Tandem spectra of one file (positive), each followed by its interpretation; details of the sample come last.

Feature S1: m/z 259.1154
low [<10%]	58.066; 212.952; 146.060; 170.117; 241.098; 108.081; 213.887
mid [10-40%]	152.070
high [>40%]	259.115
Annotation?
Not annotated. Elutes at 1.6 min.

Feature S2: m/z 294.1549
mid [10-40%]	98.060 [C5H8NO+]; 102.055 [C4H8NO2+]; 110.060 [C6H8NO+]; 83.050 [C5H7O+]; 212.091; 110.024 [C5H4NO2+]
high [>40%]	85.029 [C4H5O2+]; 244.119 [C11H18NO5+ loss of CH6O2]; 230.103 [C10H16NO5+ loss of C2H8O2]; 59.050 [C3H7O+]
Best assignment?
Likely formula C12H23NO7 ([M+H]+, ion C12H24NO7+). Confidence 0.97. Elutes at 1.3 min.

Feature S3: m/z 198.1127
low [<10%]	180.138; 86.097 [C5H12N+]; 124.076 [C7H10NO+ loss of C3H6O2]; 157.980; 58.066 [C3H8N+]; 174.987
mid [10-40%]	100.076 [C5H10NO+ loss of C5H6O2]; 123.081 [C8H11O+ loss of C2H5NO2]; 122.097 [C8H12N+ loss of C2H4O3]
high [>40%]	198.113 [precursor]
Best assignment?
The ion is C10H16NO3+. Confidence 0.99. Elutes at 1.4 min.

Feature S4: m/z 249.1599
low [<10%]	152.070 [C8H10NO2+ loss of C6H11N]; 149.083; 157.949; 213.170; 68.896
mid [10-40%]	204.138 [C13H18NO+ loss of CH3NO]; 120.081 [C8H10N+]
high [>40%]	232.133 [C14H18NO2+ loss of NH3]; 249.160 [precursor]
Which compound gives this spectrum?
The ion is C14H21N2O2+. Confidence 0.96. Elutes at 1.6 min.

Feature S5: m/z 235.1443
low [<10%]	57.071 [C4H9+]; 106.065 [C7H8N+]; 179.107 [C11H15O2+ loss of C2H4N2]; 220.121; 202.110; 113.964; 131.975
mid [10-40%]	174.115 [C11H14N2+•]
high [>40%]	120.081 [C8H10N+]; 235.144 [precursor]
Annotation?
The ion is C13H19N2O2+. Confidence 0.93. Elutes at 1.4 min.
Structure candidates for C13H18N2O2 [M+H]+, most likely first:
N-1S-(4-methylaminophenylmethyl)-2-oxo-propyl acetamide, CNc1ccc(CC(NC(C)=O)C(C)=O)cc1 0.24
none of these 0.76

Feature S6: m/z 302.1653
low [<10%]	74.097 [C4H12N+]; 195.092 [C13H11N2+]; 250.954; 246.882; 224.069; 276.997; 60.997
mid [10-40%]	196.100 [C13H12N2+•]; 287.142 [C19H17N3+•]
high [>40%]	302.165 [precursor]
What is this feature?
Likely formula C20H19N3 ([M+H]+, ion C20H20N3+). Confidence 0.79. Elutes at 1.0 min.

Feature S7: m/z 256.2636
low [<10%]	200.919; 218.930; 102.092 [C5H12NO+]; 81.963
mid [10-40%]	88.076 [C4H10NO+]; 60.045 [C2H6NO+]; 205.001; 57.071 [C4H9+]; 71.086 [C5H11+]
high [>40%]	256.263 [precursor]
Annotation?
The ion is C16H34NO+. Confidence 1.00. Elutes at 1.2 min.
Structure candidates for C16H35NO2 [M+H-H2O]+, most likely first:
Lauryldiethanolamine, CCCCCCCCCCCCN(CCO)CCO 0.30
none of these 0.70

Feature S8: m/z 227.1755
low [<10%]	113.108 [C6H13N2+]; 69.071 [C5H9+]; 79.055 [C6H7+]; 211.123
mid [10-40%]	96.081 [C6H10N+]; 114.092 [C6H12NO+]; 212.131; 209.165 [C12H21N2O+ loss of H2O]; 86.097 [C5H12N+]
high [>40%]	227.176 [precursor]
What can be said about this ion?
The ion is C12H23N2O2+. Confidence 0.99. Elutes at 1.8 min.

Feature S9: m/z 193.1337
low [<10%]	175.123 [C11H15N2+ loss of H2O]; 107.960; 112.100
mid [10-40%]	58.066 [C3H8N+]; 95.061 [C5H7N2+ loss of C6H10O]; 87.044; 71.050 [C4H7O+]; 135.092 [C8H11N2+ loss of C3H6O]
high [>40%]	123.092 [C7H11N2+ loss of C4H6O]; 193.134 [precursor]
Identity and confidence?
The ion is C11H17N2O+. Confidence 0.98. Elutes at 1.5 min.

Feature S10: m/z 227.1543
low [<10%]	154.159; 114.092; 199.181; 120.081 [C8H10N+]
mid [10-40%]	211.123 [C14H15N2+ loss of CH4]; 182.154; 197.107 [C13H13N2+ loss of C2H6]
high [>40%]	212.131 [C14H16N2+•]; 86.097 [C5H12N+]; 227.154 [precursor]
What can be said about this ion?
Likely formula C15H18N2 ([M+H]+, ion C15H19N2+). Confidence 0.97. Elutes at 1.8 min.
Structure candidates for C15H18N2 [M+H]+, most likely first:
N-methyl-4-[[4-(methylamino)phenyl]methyl]aniline, CNc1ccc(Cc2ccc(NC)cc2)cc1 0.39
none of these 0.61

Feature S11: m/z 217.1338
low [<10%]	108.081 [C7H10N+]; 194.942; 212.952; 68.050; 120.081; 166.946
mid [10-40%]	217.133 [precursor]; 185.108 [C12H13N2+ loss of CH4O]; 202.110 [C12H14N2O+•]
high [>40%]	110.060 [C6H8NO+]
What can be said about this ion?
Likely formula C13H16N2O ([M+H]+, ion C13H17N2O+). Confidence 0.85. Elutes at 1.2 min.

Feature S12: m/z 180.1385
low [<10%]	55.055 [C4H7+]; 162.128 [C11H16N+ loss of H2O]; 156.982; 93.058; 134.097 [C9H12N+ loss of C2H6O]; 107.073
mid [10-40%]	138.091 [C8H12NO+ loss of C3H6]
high [>40%]	108.081 [C7H10N+ loss of C4H8O]; 120.081 [C8H10N+ loss of C3H8O]; 180.138 [precursor]
Annotation?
The ion is C11H18NO+. Confidence 1.00. Elutes at 1.5 min.

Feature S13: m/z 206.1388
low [<10%]	103.076 [C5H11O2+ from *C(O)C(C)(C)CO]; 85.065 [C5H9O+]; 95.050 [C6H7O+]
mid [10-40%]	188.128 [C9H18NO3+ loss of H2O]; 102.055 [C4H8NO2+ from *C(=O)NCCCO]; 58.066 [C3H8N+]; 170.118 [C9H16NO2+ loss of 2 H2O]; 74.024 [C2H4NO2+]
high [>40%]	76.076 [C3H10NO+]; 206.139 [precursor]
What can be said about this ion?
Level 2: Dexpanthenol | C9H19NO4 | [M+H]+ | CC(C)(CO)C(O)C(=O)NCCCO. Elutes at 1.4 min.

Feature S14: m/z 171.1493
low [<10%]	55.055 [C4H7+]; 98.060 [C5H8NO+ loss of C4H11N]; 153.074; 142.981; 116.966
mid [10-40%]	126.055; 83.086 [C6H11+ loss of C3H8N2O]
high [>40%]	171.149 [precursor]; 89.071 [C3H9N2O+ loss of C6H10]; 72.045 [C3H6NO+ loss of C6H13N]
Annotation?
Likely formula C9H18N2O ([M+H]+, ion C9H19N2O+). Confidence 0.92. Elutes at 1.3 min.
Structure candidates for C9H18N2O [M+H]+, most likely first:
3-Cyclohexyl-1,1-dimethylurea, CN(C)C(=O)NC1CCCCC1 0.10
none of these 0.90

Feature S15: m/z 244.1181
mid [10-40%]	142.086 [C7H12NO2+]; 82.066 [C5H8N+]; 70.029 [C3H4NO+]; 102.055 [C4H8NO2+]; 244.118 [precursor]; 83.050 [C5H7O+]; 85.065 [C5H9O+]
high [>40%]	85.029 [C4H5O2+]; 184.097 [C9H14NO3+ loss of C2H4O2]; 110.060 [C6H8NO+]
What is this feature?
The ion is C11H18NO5+. Confidence 0.99. Elutes at 1.5 min.

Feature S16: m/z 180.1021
low [<10%]	162.127; 156.982; 162.092 [C10H12NO+ loss of H2O]; 121.089; 93.058
mid [10-40%]	138.091 [C8H12NO+ loss of C2H2O]; 55.055 [C4H7+]
high [>40%]	108.081 [C7H10N+ loss of C3H4O2]; 120.081 [C8H10N+ loss of C2H4O2]; 180.102 [precursor]
What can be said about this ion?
Likely formula C10H13NO2 ([M+H]+, ion C10H14NO2+). Confidence 0.89. Elutes at 1.5 min.

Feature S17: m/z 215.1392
low [<10%]	130.050 [C5H8NO3+ loss of C5H11N]; 169.133 [C9H17N2O+ loss of CH2O2]; 205.000; 170.118
mid [10-40%]	84.045 [C4H6NO+]; 215.139 [precursor]
high [>40%]	86.097 [C5H12N+]; 198.112 [C10H16NO3+ loss of NH3]
Identity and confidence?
Likely formula C10H18N2O3 ([M+H]+, ion C10H19N2O3+). Likely class: Carboxylic acids and derivatives. Confidence 0.98. Elutes at 1.3 min.
Structure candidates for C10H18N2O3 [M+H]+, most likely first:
2-amino-5-oxo-5-piperidin-1-ylpentanoic acid, NC(CCC(=O)N1CCCCC1)C(=O)O (in silico) 0.13
none of these 0.87

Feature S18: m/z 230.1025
low [<10%]	60.045 [C2H6NO+]
mid [10-40%]	186.113 [C9H16NO3+ loss of CO2]; 230.103 [precursor]; 83.050 [C5H7O+]; 82.066 [C5H8N+]; 85.065 [C5H9O+]; 111.044 [C6H7O2+]; 87.044 [C4H7O2+]; 85.029 [C4H5O2+]
high [>40%]	110.060 [C6H8NO+]
Best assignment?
The ion is C10H16NO5+. Confidence 0.98. Elutes at 1.3 min.

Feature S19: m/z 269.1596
low [<10%]	217.187; 59.050 [C3H7O+]
mid [10-40%]	133.086 [C6H13O3+]; 209.086; 145.086 [C7H13O3+]; 151.097 [C6H15O4+]
high [>40%]	89.060 [C4H9O2+]; 101.060 [C5H9O2+]; 122.072; 57.034 [C3H5O+]
What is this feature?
Likely formula C11H24O7 ([M+H]+, ion C11H25O7+). Confidence 0.97. Elutes at 1.7 min.
Structure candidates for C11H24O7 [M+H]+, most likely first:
OCCOCCOCCOCC(O)COCCO (in silico) 0.12
OCCOCCOCCOCCOCC(O)CO 0.11
none of these 0.77

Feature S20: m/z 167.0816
low [<10%]	84.960; 109.065 [C7H9O+ loss of CH2N2O]; 107.086; 144.001; 79.055; 125.096; 149.096
mid [10-40%]	167.082 [precursor]; 110.060 [C6H8NO+ loss of C2H3NO]
high [>40%]	72.045 [C3H6NO+ loss of C5H5NO]
Annotation?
Likely formula C8H10N2O2 ([M+H]+, ion C8H11N2O2+). Confidence 0.92. Elutes at 1.9 min.
Structure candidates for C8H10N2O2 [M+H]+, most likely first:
pyridin-3-yl N,N-dimethylcarbamate, CN(C)C(=O)Oc1cccnc1 0.10
none of these 0.90

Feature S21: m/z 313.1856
low [<10%]	74.097; 59.050 [C3H7O+]; 151.097 [C6H15O4+]; 107.071 [C4H11O3+]; 87.045 [C4H7O2+]
mid [10-40%]	57.034 [C3H5O+]; 133.086 [C6H13O3+]; 145.086 [C7H13O3+]
high [>40%]	89.060 [C4H9O2+]; 101.060 [C5H9O2+]
Best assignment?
Likely formula C13H28O8 ([M+H]+, ion C13H29O8+). Likely class: Glycerolipids. Confidence 1.00. Elutes at 1.8 min.
Structure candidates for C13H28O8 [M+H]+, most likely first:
OCCOCCOCCOCC(O)COCCOCCO (in silico) 0.13
OCCOCCOCCOCC(CO)OCCOCCO 0.08
OCCOCCOCC(COCCO)OCCOCCO 0.04
pentaerythritol ethoxylate (3/4 EO/OH), OCCOCC(COCCO)(COCCO)COCCO 0.03
none of these 0.72

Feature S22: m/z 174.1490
low [<10%]	118.065; 72.045 [C3H6NO+]; 135.970; 159.104; 117.959
mid [10-40%]	174.149 [precursor]; 132.081; 89.964; 57.071 [C4H9+]
high [>40%]	58.066 [C3H8N+]
What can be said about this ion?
Likely formula C9H19NO2 ([M+H]+, ion C9H20NO2+). Confidence 0.94. Elutes at 1.5 min.

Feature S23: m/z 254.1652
low [<10%]	225.124; 90.977; 224.144; 56.028; 101.955; 57.071
mid [10-40%]	254.165 [precursor]; 238.134 [C15H16N3+ loss of CH4]
high [>40%]	224.118 [C14H14N3+ loss of C2H6]; 239.142 [C15H17N3+•]
Annotation?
The ion is C16H20N3+. Confidence 0.99. Elutes at 0.9 min.

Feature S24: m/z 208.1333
low [<10%]	120.081 [C8H10N+ loss of C4H8O2]; 203.937; 84.081 [C5H10N+]; 128.987; 185.013; 59.050
mid [10-40%]	184.970
high [>40%]	208.133 [precursor]; 190.123 [C12H16NO+ loss of H2O]; 162.128 [C11H16N+ loss of CH2O2]
Identity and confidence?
The ion is C12H18NO2+. Confidence 1.00. Elutes at 1.7 min.

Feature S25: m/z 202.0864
low [<10%]	55.935; 191.987; 99.913; 57.071
mid [10-40%]	156.081 [C11H10N+ loss of CH2O2]
high [>40%]	184.076 [C12H10NO+ loss of H2O]; 202.086 [precursor]
What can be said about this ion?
Ion C12H12NO2+; neutral C12H11NO2, RDBE 8; structure open. Elutes at 1.7 min.

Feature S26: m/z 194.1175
low [<10%]	74.097 [C4H12N+]; 167.082; 121.089; 148.112 [C10H14N+ loss of CH2O2]; 120.081 [C8H10N+ loss of C3H6O2]; 135.044 [C8H7O2+ loss of C3H9N]; 130.999
mid [10-40%]	176.107 [C11H14NO+ loss of H2O]
high [>40%]	194.117 [precursor]; 106.065 [C7H8N+ loss of C4H8O2]
Best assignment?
Likely formula C11H15NO2 ([M+H]+, ion C11H16NO2+). Confidence 0.89. Elutes at 1.0 min.

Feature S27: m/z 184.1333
low [<10%]	121.101 [C9H13+ loss of CH5NO2]; 167.107 [C10H15O2+ loss of NH3]; 155.977
mid [10-40%]	96.081 [C6H10N+ loss of C4H8O2]; 72.045 [C3H6NO+]; 166.122 [C10H16NO+ loss of H2O]; 107.086 [C8H11+ loss of C2H7NO2]; 108.081 [C7H10N+ loss of C3H8O2]; 149.096 [C10H13O+ loss of H2O + NH3]
high [>40%]	184.133 [precursor]
Identity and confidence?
The ion is C10H18NO2+. Confidence 0.99. Elutes at 1.8 min.

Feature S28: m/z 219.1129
low [<10%]	195.943; 190.985; 201.102 [C12H13N2O+ loss of H2O]; 213.953
mid [10-40%]	134.060 [C8H8NO+ loss of C4H7NO]; 219.113 [precursor]; 68.050 [C4H6N+]; 87.045 [C4H7O2+]; 203.142
high [>40%]	152.071 [C8H10NO2+ loss of C4H5N]
Which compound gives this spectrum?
Likely formula C12H14N2O2 ([M+H]+, ion C12H15N2O2+). Confidence 0.91. Elutes at 1.8 min.
Structure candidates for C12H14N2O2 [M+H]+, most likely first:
Cc1ncc(CO)c(Cn2cccc2)c1O 0.17
none of these 0.83

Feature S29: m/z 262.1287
low [<10%]	110.060 [C6H8NO+]; 143.070 [C7H11O3+]; 142.087 [C7H12NO2+]; 160.097 [C7H14NO3+]; 111.045 [C6H7O2+]; 212.091
mid [10-40%]	244.118; 102.055 [C4H8NO2+]; 83.050 [C5H7O+]
high [>40%]	85.029 [C4H5O2+]
Best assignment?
Likely formula C11H19NO6 ([M+H]+, ion C11H20NO6+). Confidence 0.86. Elutes at 1.3 min.

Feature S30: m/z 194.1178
low [<10%]	176.143; 148.112 [C10H14N+ loss of CH2O2]; 58.066 [C3H8N+]; 170.973; 138.055 [C7H8NO2+ loss of C4H8]; 141.970
mid [10-40%]	176.107 [C11H14NO+ loss of H2O]; 135.044 [C8H7O2+ loss of C3H9N]; 94.066 [C6H8N+]
high [>40%]	194.118 [precursor]
What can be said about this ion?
The ion is C11H16NO2+. Confidence 0.99. Elutes at 1.5 min.

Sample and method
Acquired on: Q Exactive HF
Preparation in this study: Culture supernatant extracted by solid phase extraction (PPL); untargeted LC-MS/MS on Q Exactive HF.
Material: culture supernatant
Extract: solid phase extraction (PPL)
Data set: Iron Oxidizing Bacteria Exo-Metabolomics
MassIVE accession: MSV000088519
